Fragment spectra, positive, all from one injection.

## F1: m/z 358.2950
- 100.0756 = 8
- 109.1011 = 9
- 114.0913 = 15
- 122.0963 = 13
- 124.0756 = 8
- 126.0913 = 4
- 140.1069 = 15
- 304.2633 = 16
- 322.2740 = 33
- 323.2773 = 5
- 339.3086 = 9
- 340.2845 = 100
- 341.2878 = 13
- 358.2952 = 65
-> The ion is C20H40NO4+. Estimated probability 1.00. Observed at 5.2 min.
Fragment ions: 358.2952: C20H40NO4+ (precursor); 340.2845: C20H38NO3+ (H2O lost); 322.2740: C20H36NO2+ (2 H2O lost); 304.2633: C20H34NO+ (3 H2O lost); 140.1069: C8H14NO+; 126.0913: C7H12NO+; 124.0756: C7H10NO+; 122.0963: C8H12N+; 114.0913: C6H12NO+; 109.1011: C8H13+; 100.0756: C5H10NO+

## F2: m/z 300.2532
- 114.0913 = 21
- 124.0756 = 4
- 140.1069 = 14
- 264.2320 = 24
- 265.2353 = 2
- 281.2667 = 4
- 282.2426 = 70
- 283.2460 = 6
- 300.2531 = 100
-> C17H34NO3+; most likely C17H33NO3 as [M+H]+. No structure assigned. Estimated probability 0.92. Observed at 5.2 min.
Fragment ions: 300.2531: C17H34NO3+ (precursor); 282.2426: C17H32NO2+ (H2O lost); 264.2320: C17H30NO+ (2 H2O lost); 140.1069: C8H14NO+; 124.0756: C7H10NO+; 114.0913: C6H12NO+

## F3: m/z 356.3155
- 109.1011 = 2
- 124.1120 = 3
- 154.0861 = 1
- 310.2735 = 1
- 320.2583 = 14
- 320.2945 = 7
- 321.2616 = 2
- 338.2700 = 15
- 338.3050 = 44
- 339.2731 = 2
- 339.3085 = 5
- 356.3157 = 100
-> C21H42NO3+; most likely C21H41NO3 as [M+H]+. No structure assigned. Estimated probability 0.93. Observed at 5.2 min.
Fragment ions: 356.3157: C21H42NO3+ (precursor); 338.3050: C21H40NO2+ (H2O lost); 320.2945: C21H38NO+ (2 H2O lost); 124.1120: C8H14N+

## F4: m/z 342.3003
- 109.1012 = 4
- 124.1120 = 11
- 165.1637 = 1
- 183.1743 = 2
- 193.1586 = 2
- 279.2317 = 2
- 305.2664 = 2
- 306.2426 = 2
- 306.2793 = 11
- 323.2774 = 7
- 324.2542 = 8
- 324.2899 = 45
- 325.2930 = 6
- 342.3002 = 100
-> C20H40NO3+; most likely C20H39NO3 as [M+H]+. No structure assigned. Estimated probability 0.91. Observed at 5.2 min.
Fragment ions: 342.3002: C20H40NO3+ (precursor); 324.2899: C20H38NO2+ (H2O lost); 306.2793: C20H36NO+ (2 H2O lost); 183.1743: C12H23O+; 124.1120: C8H14N+; 109.1012: C8H13+

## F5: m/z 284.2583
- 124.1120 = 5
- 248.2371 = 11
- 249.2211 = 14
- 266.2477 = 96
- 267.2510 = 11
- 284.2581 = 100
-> C17H34NO2+; most likely C17H33NO2 as [M+H]+. No structure assigned. Estimated probability 0.91. Observed at 5.2 min.
Fragment ions: 284.2581: C17H34NO2+ (precursor); 266.2477: C17H32NO+ (H2O lost); 249.2211: C17H29O+ (H2O + NH3 lost); 248.2371: C17H30N+ (2 H2O lost); 124.1120: C8H14N+

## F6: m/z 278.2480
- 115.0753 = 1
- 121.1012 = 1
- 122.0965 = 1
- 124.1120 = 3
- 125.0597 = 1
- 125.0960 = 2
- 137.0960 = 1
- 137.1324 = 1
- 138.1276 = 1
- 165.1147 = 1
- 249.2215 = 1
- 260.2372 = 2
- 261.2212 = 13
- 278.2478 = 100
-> The ion is C18H32NO+. Estimated probability 0.97. Observed at 5.2 min.
Fragment ions: 278.2478: C18H32NO+ (precursor); 261.2212: C18H29O+ (NH3 lost); 260.2372: C18H30N+ (H2O lost); 249.2215: C17H29O+ (CH3N lost); 138.1276: C9H16N+; 137.1324: C10H17+; 137.0960: C9H13O+; 125.0960: C8H13O+; 124.1120: C8H14N+; 122.0965: C8H12N+; 121.1012: C9H13+

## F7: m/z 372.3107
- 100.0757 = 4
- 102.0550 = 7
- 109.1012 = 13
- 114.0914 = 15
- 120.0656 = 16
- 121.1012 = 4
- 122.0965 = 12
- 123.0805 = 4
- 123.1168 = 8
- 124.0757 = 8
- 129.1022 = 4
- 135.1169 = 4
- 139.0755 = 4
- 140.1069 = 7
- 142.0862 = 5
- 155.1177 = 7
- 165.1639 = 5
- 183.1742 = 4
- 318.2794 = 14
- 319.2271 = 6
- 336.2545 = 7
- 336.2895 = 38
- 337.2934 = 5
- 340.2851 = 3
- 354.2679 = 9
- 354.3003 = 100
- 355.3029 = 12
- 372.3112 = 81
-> The ion is C21H42NO4+. Estimated probability 1.00. Observed at 5.2 min.
Fragment ions: 372.3112: C21H42NO4+ (precursor); 354.3003: C21H40NO3+ (H2O lost); 336.2895: C21H38NO2+ (2 H2O lost); 318.2794: C21H36NO+ (3 H2O lost); 165.1639: C12H21+; 142.0862: C7H12NO2+; 140.1069: C8H14NO+; 124.0757: C7H10NO+; 123.1168: C9H15+; 122.0965: C8H12N+; 121.1012: C9H13+; 120.0656: C4H10NO3+; 114.0914: C6H12NO+; 109.1012: C8H13+; 102.0550: C4H8NO2+

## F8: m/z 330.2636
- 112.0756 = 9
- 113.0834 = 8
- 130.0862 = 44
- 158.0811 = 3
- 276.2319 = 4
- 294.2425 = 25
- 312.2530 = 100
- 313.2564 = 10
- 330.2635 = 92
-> C18H36NO4+; most likely C18H35NO4 as [M+H]+. No structure assigned. Estimated probability 0.74. Observed at 5.2 min.
Fragment ions: 330.2635: C18H36NO4+ (precursor); 312.2530: C18H34NO3+ (H2O lost); 294.2425: C18H32NO2+ (2 H2O lost); 130.0862: C6H12NO2+; 112.0756: C6H10NO+

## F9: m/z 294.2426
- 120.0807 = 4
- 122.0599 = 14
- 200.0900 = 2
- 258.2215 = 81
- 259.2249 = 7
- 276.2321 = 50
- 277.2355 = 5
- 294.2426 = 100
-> The ion is C18H32NO2+. Estimated probability 1.00. Observed at 5.2 min.
Fragment ions: 294.2426: C18H32NO2+ (precursor); 276.2321: C18H30NO+ (H2O lost); 258.2215: C18H28N+ (2 H2O lost); 122.0599: C7H8NO+; 120.0807: C8H10N+

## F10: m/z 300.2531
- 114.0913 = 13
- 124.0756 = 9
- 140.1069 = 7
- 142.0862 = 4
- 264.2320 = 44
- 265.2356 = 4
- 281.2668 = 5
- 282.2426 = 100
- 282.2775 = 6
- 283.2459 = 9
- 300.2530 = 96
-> The ion is C17H34NO3+. Estimated probability 1.00. Observed at 5.3 min.
Fragment ions: 300.2530: C17H34NO3+ (precursor); 282.2426: C17H32NO2+ (H2O lost); 264.2320: C17H30NO+ (2 H2O lost); 140.1069: C8H14NO+; 124.0756: C7H10NO+; 114.0913: C6H12NO+

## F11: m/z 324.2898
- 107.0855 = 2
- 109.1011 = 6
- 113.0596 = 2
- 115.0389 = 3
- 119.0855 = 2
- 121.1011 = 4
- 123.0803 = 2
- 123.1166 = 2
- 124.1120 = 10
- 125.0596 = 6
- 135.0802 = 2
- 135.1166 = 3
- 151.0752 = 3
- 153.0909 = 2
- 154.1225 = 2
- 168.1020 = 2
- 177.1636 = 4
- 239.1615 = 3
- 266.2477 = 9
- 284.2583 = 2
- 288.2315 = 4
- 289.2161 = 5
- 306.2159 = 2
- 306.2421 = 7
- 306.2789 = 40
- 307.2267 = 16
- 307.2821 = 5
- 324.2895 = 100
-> The ion is C20H38NO2+. Estimated probability 1.00. Observed at 5.3 min.
Fragment ions: 324.2895: C20H38NO2+ (precursor); 306.2789: C20H36NO+ (H2O lost); 284.2583: C17H34NO2+ (C3H4 lost); 266.2477: C17H32NO+ (C3H6O lost); 177.1636: C13H21+; 168.1020: C9H14NO2+; 154.1225: C9H16NO+; 153.0909: C9H13O2+; 151.0752: C9H11O2+; 135.1166: C10H15+; 135.0802: C9H11O+; 125.0596: C7H9O2+; 124.1120: C8H14N+; 123.1166: C9H15+; 123.0803: C8H11O+; 121.1011: C9H13+; 119.0855: C9H11+; 113.0596: C6H9O2+; 109.1011: C8H13+; 107.0855: C8H11+

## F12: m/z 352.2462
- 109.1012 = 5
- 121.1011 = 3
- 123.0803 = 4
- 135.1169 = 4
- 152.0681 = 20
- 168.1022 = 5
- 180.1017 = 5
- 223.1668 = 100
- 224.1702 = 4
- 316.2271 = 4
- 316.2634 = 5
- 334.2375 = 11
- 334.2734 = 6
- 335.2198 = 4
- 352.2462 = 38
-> The ion is C18H35NNaO4+. Another ion of the same compound would help confirm this. Estimated probability 0.92. Observed at 5.3 min.
Fragment ions: 352.2462: C18H35NNaO4+ (precursor); 335.2198: C18H32NaO4+ (NH3 lost); 223.1668: C12H24NaO2+; 180.1017: C10H14NO2+; 168.1022: C9H14NO2+; 152.0681: C6H11NNaO2+; 109.1012: C8H13+

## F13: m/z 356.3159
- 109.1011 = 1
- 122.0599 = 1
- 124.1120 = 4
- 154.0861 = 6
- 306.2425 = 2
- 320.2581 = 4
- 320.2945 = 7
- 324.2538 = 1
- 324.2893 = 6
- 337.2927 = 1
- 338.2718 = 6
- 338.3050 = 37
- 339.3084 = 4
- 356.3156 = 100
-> C21H42NO3+; most likely C21H41NO3 as [M+H]+. No structure assigned. Estimated probability 0.93. Observed at 5.3 min.
Fragment ions: 356.3156: C21H42NO3+ (precursor); 338.3050: C21H40NO2+ (H2O lost); 324.2893: C20H38NO2+ (CH4O lost); 320.2945: C21H38NO+ (2 H2O lost); 154.0861: C8H12NO2+; 124.1120: C8H14N+

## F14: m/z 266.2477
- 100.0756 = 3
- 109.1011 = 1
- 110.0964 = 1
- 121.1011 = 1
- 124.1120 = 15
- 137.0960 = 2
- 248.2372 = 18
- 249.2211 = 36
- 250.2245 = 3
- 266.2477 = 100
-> The ion is C17H32NO+. Estimated probability 0.99. Observed at 5.3 min.
Fragment ions: 266.2477: C17H32NO+ (precursor); 249.2211: C17H29O+ (NH3 lost); 248.2372: C17H30N+ (H2O lost); 137.0960: C9H13O+; 124.1120: C8H14N+; 100.0756: C5H10NO+

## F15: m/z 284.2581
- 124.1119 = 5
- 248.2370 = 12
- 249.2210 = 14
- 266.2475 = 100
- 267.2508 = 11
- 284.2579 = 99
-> The ion is C17H34NO2+. Estimated probability 1.00. Observed at 5.3 min.
Fragment ions: 284.2579: C17H34NO2+ (precursor); 266.2475: C17H32NO+ (H2O lost); 249.2210: C17H29O+ (H2O + NH3 lost); 248.2370: C17H30N+ (2 H2O lost); 124.1119: C8H14N+

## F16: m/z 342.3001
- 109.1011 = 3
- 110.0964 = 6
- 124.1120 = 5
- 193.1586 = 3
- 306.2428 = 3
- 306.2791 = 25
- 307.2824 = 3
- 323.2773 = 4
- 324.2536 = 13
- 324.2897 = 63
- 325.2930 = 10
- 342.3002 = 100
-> C20H40NO3+; most likely C20H39NO3 as [M+H]+. No structure assigned. Estimated probability 0.91. Observed at 5.3 min.
Fragment ions: 342.3002: C20H40NO3+ (precursor); 324.2897: C20H38NO2+ (H2O lost); 306.2791: C20H36NO+ (2 H2O lost); 124.1120: C8H14N+; 110.0964: C7H12N+; 109.1011: C8H13+

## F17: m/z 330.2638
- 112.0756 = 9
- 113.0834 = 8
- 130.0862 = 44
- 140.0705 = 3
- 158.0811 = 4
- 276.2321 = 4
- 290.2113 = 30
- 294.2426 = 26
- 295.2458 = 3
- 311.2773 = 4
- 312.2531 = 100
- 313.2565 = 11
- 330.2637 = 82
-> The ion is C18H36NO4+. Estimated probability 0.98. Observed at 5.3 min.
Fragment ions: 330.2637: C18H36NO4+ (precursor); 312.2531: C18H34NO3+ (H2O lost); 294.2426: C18H32NO2+ (2 H2O lost); 158.0811: C7H12NO3+; 130.0862: C6H12NO2+; 112.0756: C6H10NO+

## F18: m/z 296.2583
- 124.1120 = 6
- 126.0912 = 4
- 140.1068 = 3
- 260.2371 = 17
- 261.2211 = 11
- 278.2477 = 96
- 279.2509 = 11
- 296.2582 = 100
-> The ion is C18H34NO2+. Estimated probability 1.00. Observed at 5.3 min.
Fragment ions: 296.2582: C18H34NO2+ (precursor); 278.2477: C18H32NO+ (H2O lost); 261.2211: C18H29O+ (H2O + NH3 lost); 260.2371: C18H30N+ (2 H2O lost); 124.1120: C8H14N+

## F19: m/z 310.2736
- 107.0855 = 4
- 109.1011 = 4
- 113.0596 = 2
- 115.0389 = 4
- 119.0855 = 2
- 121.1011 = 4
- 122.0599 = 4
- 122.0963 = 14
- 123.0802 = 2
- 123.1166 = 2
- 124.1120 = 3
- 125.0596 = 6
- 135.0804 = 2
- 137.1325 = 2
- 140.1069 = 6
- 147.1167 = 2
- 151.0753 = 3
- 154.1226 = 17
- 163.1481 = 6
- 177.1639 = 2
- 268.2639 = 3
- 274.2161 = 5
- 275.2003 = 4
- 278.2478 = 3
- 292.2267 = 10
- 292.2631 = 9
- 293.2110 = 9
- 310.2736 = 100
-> The ion is C19H36NO2+. Estimated probability 0.99. Observed at 5.3 min.
Fragment ions: 310.2736: C19H36NO2+ (precursor); 292.2631: C19H34NO+ (H2O lost); 278.2478: C18H32NO+ (CH4O lost); 268.2639: C17H34NO+ (C2H2O lost); 177.1639: C13H21+; 163.1481: C12H19+; 154.1226: C9H16NO+; 151.0753: C9H11O2+; 147.1167: C11H15+; 140.1069: C8H14NO+; 137.1325: C10H17+; 135.0804: C9H11O+; 125.0596: C7H9O2+; 124.1120: C8H14N+; 123.1166: C9H15+; 123.0802: C8H11O+; 122.0963: C8H12N+; 122.0599: C7H8NO+; 121.1011: C9H13+; 119.0855: C9H11+; 113.0596: C6H9O2+; 109.1011: C8H13+; 107.0855: C8H11+

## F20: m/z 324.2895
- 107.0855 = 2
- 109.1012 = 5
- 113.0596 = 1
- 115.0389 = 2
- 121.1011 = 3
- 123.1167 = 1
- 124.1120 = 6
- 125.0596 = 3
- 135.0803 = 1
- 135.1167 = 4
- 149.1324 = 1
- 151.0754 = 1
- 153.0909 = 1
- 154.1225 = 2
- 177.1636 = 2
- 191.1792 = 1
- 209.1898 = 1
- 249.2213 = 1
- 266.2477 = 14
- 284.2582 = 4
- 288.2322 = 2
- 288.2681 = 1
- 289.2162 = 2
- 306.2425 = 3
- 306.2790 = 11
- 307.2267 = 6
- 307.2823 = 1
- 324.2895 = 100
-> The ion is C20H38NO2+. Estimated probability 1.00. Observed at 5.3 min.
Fragment ions: 324.2895: C20H38NO2+ (precursor); 306.2790: C20H36NO+ (H2O lost); 288.2681: C20H34N+ (2 H2O lost); 284.2582: C17H34NO2+ (C3H4 lost); 266.2477: C17H32NO+ (C3H6O lost); 249.2213: C17H29O+ (C3H9NO lost); 209.1898: C14H25O+; 191.1792: C14H23+; 177.1636: C13H21+; 154.1225: C9H16NO+; 153.0909: C9H13O2+; 151.0754: C9H11O2+; 149.1324: C11H17+; 135.1167: C10H15+; 135.0803: C9H11O+; 125.0596: C7H9O2+; 124.1120: C8H14N+; 123.1167: C9H15+; 121.1011: C9H13+; 113.0596: C6H9O2+; 109.1012: C8H13+; 107.0855: C8H11+

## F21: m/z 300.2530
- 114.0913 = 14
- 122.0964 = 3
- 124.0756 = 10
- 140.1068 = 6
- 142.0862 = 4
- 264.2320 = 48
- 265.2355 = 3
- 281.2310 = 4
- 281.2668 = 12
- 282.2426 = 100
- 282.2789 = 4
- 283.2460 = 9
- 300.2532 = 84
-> C17H34NO3+; most likely C17H33NO3 as [M+H]+. No structure assigned. Estimated probability 0.92. Observed at 5.3 min.
Fragment ions: 300.2532: C17H34NO3+ (precursor); 282.2426: C17H32NO2+ (H2O lost); 264.2320: C17H30NO+ (2 H2O lost); 142.0862: C7H12NO2+; 140.1068: C8H14NO+; 124.0756: C7H10NO+; 114.0913: C6H12NO+

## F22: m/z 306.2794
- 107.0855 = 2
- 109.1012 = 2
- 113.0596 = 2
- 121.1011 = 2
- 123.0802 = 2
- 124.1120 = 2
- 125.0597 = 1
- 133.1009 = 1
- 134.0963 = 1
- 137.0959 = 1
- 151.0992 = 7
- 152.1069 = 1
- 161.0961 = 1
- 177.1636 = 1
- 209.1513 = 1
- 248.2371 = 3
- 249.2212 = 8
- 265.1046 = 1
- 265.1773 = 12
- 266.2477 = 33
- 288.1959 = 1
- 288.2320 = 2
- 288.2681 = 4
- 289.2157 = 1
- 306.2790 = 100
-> The ion is C20H36NO+. Estimated probability 1.00. Observed at 5.4 min.
Fragment ions: 306.2790: C20H36NO+ (precursor); 288.2681: C20H34N+ (H2O lost); 266.2477: C17H32NO+ (C3H4 lost); 249.2212: C17H29O+ (C3H7N lost); 248.2371: C17H30N+ (C3H6O lost); 151.0992: C9H13NO+•; 124.1120: C8H14N+; 123.0802: C8H11O+; 121.1011: C9H13+; 109.1012: C8H13+; 107.0855: C8H11+

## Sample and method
Sample origin: Streptomyces sp.
MS platform: Q Exactive
This injection: material: culture extract; extract: methanol; medium: ISP-2 agar; time: 14 days; method: C18 reversed phase, positive mode DDA, Q Exactive
Title: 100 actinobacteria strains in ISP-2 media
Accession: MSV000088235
